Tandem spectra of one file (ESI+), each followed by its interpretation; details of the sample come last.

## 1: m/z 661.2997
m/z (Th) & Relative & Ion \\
199.0751 & 141 & C13H11O2+ \\
211.0755 & 1000 & C14H11O2+ \\
212.0778 & 196 &  \\
225.0907 & 179 & C15H13O2+ \\
235.0732 & 308 &  \\
237.0910 & 529 & C16H13O2+ \\
238.0953 & 161 &  \\
249.0912 & 272 & C17H13O2+ \\
253.0859 & 407 & C16H13O3+ \\
253.1189 & 204 &  \\
254.0911 & 204 &  \\
259.1104 & 319 & C19H15O+ \\
267.1364 & 158 & C18H19O2+ \\
277.1227 & 752 & C19H17O2+ \\
278.1231 & 160 &  \\
295.1333 & 683 & C19H19O3+ \\
296.1358 & 168 &  \\
313.1399 & 233 &  \\
Result: Composition C38H45O10+; not identified further. tR 199 s.
Possible structures for C19H22O5 [2M+H]+ (probability): 0.08 Oc1ccc2cc1-c1cc(ccc1O)CC(O)C(O)CCC(O)C2 | 0.05 Oc1ccc2cc1-c1cc(ccc1O)CC(O)C(O)CC(O)CC2 | 0.87 none of these

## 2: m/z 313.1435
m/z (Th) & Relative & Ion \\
103.0551 & 282 & C8H7+ \\
107.0487 & 499 & C7H7O+ \\
115.0542 & 562 & C9H7+ \\
128.0608 & 653 &  \\
129.0712 & 353 &  \\
141.0692 & 943 & C11H9+ \\
152.0621 & 286 & C12H8+• \\
169.0650 & 412 & C12H9O+ \\
170.0701 & 353 &  \\
184.0515 & 684 & C12H8O2+• \\
197.0585 & 341 & C13H9O2+ \\
198.0703 & 536 &  \\
199.0754 & 345 & C13H11O2+ \\
211.0708 & 292 &  \\
225.0532 & 862 & C14H9O3+ \\
227.0701 & 392 & C14H11O3+ \\
230.0558 & 519 & C13H10O4+• \\
295.1335 & 1000 & C19H19O3+ \\
Result: Composition C19H21O4+; not identified further. tR 259 s.

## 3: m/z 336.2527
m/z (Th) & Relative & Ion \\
67.9180 & 126 &  \\
67.9688 & 112 &  \\
107.0835 & 134 &  \\
109.1034 & 199 &  \\
122.0909 & 102 &  \\
144.1623 & 122 &  \\
148.9916 & 131 &  \\
150.0922 & 418 & C9H12NO+ \\
152.1000 & 102 &  \\
192.1404 & 102 &  \\
194.0831 & 119 &  \\
195.0883 & 345 & C10H13NO3+• \\
196.0950 & 107 &  \\
224.1287 & 1000 & C12H18NO3+ \\
225.1323 & 170 &  \\
294.1775 & 92 &  \\
294.2560 & 117 &  \\
336.2517 & 503 & C20H34NO3+ precursor \\
Result: Composition C20H34NO3+; not identified further. tR 410 s.

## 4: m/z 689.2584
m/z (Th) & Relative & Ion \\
183.0826 & 44 &  \\
211.0753 & 1000 & C14H11O2+ \\
212.0794 & 198 &  \\
225.0902 & 338 & C15H13O2+ \\
226.0946 & 80 &  \\
235.1157 & 38 &  \\
245.0965 & 44 & C18H13O+ \\
249.0892 & 81 &  \\
253.0846 & 47 & C16H13O3+ \\
263.1066 & 210 & C18H15O2+ \\
264.1061 & 47 &  \\
265.0853 & 46 & C17H13O3+ \\
267.0996 & 38 &  \\
273.0920 & 118 & C19H13O2+ \\
274.0925 & 37 &  \\
291.1029 & 194 & C19H15O3+ \\
309.1126 & 270 & C19H17O4+ \\
310.1123 & 69 &  \\
Result: Composition C38H41O12+; not identified further. tR 187 s.
Possible structures for C19H20O6 [2M+H]+ (probability): 0.27 carpinontriol B, O=C1CCc2ccc(O)c(c2)-c2cc(ccc2O)CC(O)C(O)C1O | 0.15 Carpinontriol A, O=C1CC(O)C(O)Cc2ccc(O)c(c2)-c2cc(ccc2O)CC1O | 0.04 O=C1CC(O)Cc2ccc(O)c(c2)-c2cc(ccc2O)CC(O)C1O | 0.54 none of these

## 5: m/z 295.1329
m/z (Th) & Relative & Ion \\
115.0536 & 357 & C9H7+ \\
128.0613 & 150 & C10H8+• \\
129.0690 & 216 & C10H9+ \\
139.0540 & 131 & C11H7+ \\
141.0683 & 165 &  \\
152.0621 & 234 & C12H8+• \\
153.0697 & 469 & C12H9+ \\
154.0757 & 164 &  \\
155.0849 & 275 & C12H11+ \\
165.0695 & 692 & C13H9+ \\
168.0562 & 328 & C12H8O+• \\
169.0613 & 138 &  \\
181.0648 & 234 & C13H9O+ \\
182.0700 & 141 &  \\
183.0802 & 553 & C13H11O+ \\
193.0659 & 129 & C14H9O+ \\
211.0757 & 1000 & C14H11O2+ \\
212.0779 & 143 &  \\
Result: Composition C19H19O3+; not identified further. tR 281 s.

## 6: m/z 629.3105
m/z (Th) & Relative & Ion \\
197.0624 & 134 &  \\
199.0760 & 253 & C13H11O2+ \\
211.0768 & 393 &  \\
212.0826 & 155 &  \\
213.0885 & 117 &  \\
223.0757 & 624 & C15H11O2+ \\
224.0797 & 199 &  \\
225.0919 & 149 & C15H13O2+ \\
233.0998 & 198 &  \\
237.0886 & 743 &  \\
238.0964 & 223 &  \\
250.0992 & 120 & C17H14O2+• \\
251.1079 & 254 & C17H15O2+ \\
261.1276 & 254 & C19H17O+ \\
279.1382 & 1000 & C19H19O2+ \\
280.1411 & 306 &  \\
297.1486 & 524 & C19H21O3+ \\
298.1519 & 134 &  \\
Result: Composition C38H45O8+; not identified further. tR 242 s.

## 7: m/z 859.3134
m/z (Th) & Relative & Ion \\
95.0461 & 107 & C4H8NaO+ \\
107.0494 & 93 & C7H7O+ \\
143.0871 & 111 &  \\
177.0858 & 124 &  \\
183.1189 & 119 &  \\
185.1327 & 123 & C14H17+ \\
232.1006 & 94 &  \\
313.1060 & 119 &  \\
317.1713 & 96 & C17H26NaO4+ \\
370.1592 & 108 &  \\
429.1339 & 97 &  \\
437.1853 & 104 &  \\
441.1498 & 1000 &  \\
442.1516 & 282 &  \\
443.1605 & 149 & C29H24NaO3+ \\
445.1785 & 102 &  \\
501.2138 & 93 &  \\
543.2537 & 114 &  \\
Result: Composition C44H52NaO16+; not identified further. This ion alone may not settle the call. tR 231 s.

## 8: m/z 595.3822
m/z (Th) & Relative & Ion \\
111.0412 & 29 & C4H8NaO2+ \\
112.0494 & 16 &  \\
127.0369 & 33 & C4H8NaO3+ \\
142.0596 & 22 &  \\
155.0684 & 31 & C6H12NaO3+ \\
171.0631 & 36 & C6H12NaO4+ \\
199.0936 & 15 & C8H16NaO4+ \\
200.1005 & 18 &  \\
215.0887 & 16 & C8H16NaO5+ \\
243.1215 & 31 &  \\
259.1165 & 16 &  \\
303.1420 & 16 &  \\
319.2214 & 15 &  \\
331.1725 & 24 & C14H28NaO7+ \\
347.1694 & 24 &  \\
509.2688 & 119 & C25H42NaO9+ \\
510.2780 & 23 & C25H43NaO9+• \\
595.3812 & 1000 & C31H56NaO9+ precursor \\
Result: C31H56NaO9+; most likely C31H56O9 as [M+Na]+. No structure assigned. tR 365 s.
Possible structures for C31H56O9 [M+Na]+ (probability): 0.12 CCCCCCC(C)(C)c1ccc(OCCOCCOCCOCCOCCOCCOCCOCCO)cc1 | 0.88 none of these

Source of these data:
Species named by the depositors: Homo sapiens
Mass spectrometer: maXis
Study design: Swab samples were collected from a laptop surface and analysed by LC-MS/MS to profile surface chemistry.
Preparation in this study: Swabs of laptop surface extracted and analysed by LC-MS/MS on a Bruker maXis instrument.
Material: laptop surface swab
Setting: laptop surface
Data set: laptop v3
